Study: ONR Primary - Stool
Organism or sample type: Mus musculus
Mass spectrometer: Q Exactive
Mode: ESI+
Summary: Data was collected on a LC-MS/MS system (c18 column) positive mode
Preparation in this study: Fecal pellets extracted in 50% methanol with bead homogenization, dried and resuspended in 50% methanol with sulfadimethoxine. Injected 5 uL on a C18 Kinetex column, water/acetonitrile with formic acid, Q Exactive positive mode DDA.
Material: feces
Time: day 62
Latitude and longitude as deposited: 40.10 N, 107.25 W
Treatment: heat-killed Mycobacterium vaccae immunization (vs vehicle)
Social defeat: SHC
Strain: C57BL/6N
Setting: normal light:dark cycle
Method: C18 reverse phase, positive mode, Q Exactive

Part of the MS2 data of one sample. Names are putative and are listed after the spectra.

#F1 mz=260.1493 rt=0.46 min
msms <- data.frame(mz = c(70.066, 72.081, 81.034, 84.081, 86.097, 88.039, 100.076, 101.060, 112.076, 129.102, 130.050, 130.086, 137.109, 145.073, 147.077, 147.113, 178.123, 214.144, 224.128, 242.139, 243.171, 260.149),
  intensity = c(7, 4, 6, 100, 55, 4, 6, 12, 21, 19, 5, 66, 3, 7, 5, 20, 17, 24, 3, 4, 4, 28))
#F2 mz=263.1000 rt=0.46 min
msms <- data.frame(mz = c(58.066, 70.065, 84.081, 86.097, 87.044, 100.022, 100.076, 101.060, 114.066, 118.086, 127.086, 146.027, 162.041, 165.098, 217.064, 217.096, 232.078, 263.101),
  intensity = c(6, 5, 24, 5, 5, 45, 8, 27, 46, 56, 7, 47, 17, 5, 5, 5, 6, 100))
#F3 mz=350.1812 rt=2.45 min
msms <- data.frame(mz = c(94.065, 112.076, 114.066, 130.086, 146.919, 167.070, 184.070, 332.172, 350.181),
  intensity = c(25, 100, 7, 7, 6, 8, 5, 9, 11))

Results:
F1 (260.1493): Ion formula probably C12H22NO5+.
Fragment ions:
- 260.149: C12H22NO5+ (precursor)
- 214.144: C11H20NO3+ loss of CH2O2
- 178.123: C11H16NO+ loss of CH6O4
- 130.086: C6H12NO2+
- 130.050: C5H8NO3+
- 112.076: C6H10NO+
- 101.060: C5H9O2+
- 100.076: C5H10NO+
- 88.039: C3H6NO2+
- 86.097: C5H12N+
- 84.081: C5H10N+
- 81.034: C5H5O+
- 70.066: C4H8N+
F2 (263.1000): The ion is C11H16N2NaO4+. Another ion of the same compound would help confirm this.
Fragment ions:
- 263.101: C11H16N2NaO4+ (precursor)
- 217.096: C10H14N2NaO2+ loss of CH2O2
- 162.041: C6H7N2NaO2+•
- 127.086: C6H11N2O+
- 118.086: C5H12NO2+
- 101.060: C5H9O2+
- 100.076: C5H10NO+
- 87.044: C4H7O2+
- 86.097: C5H12N+
- 84.081: C5H10N+
- 70.065: C4H8N+
- 58.066: C3H8N+
F3 (350.1812): Formula only (level 4): C15H27NO8, [M+H]+.
Fragment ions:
- 350.181: C15H28NO8+ (precursor)
- 332.172: C15H26NO7+ loss of H2O
- 167.070: C9H11O3+
- 130.086: C6H12NO2+
- 112.076: C6H10NO+
- 94.065: C6H8N+
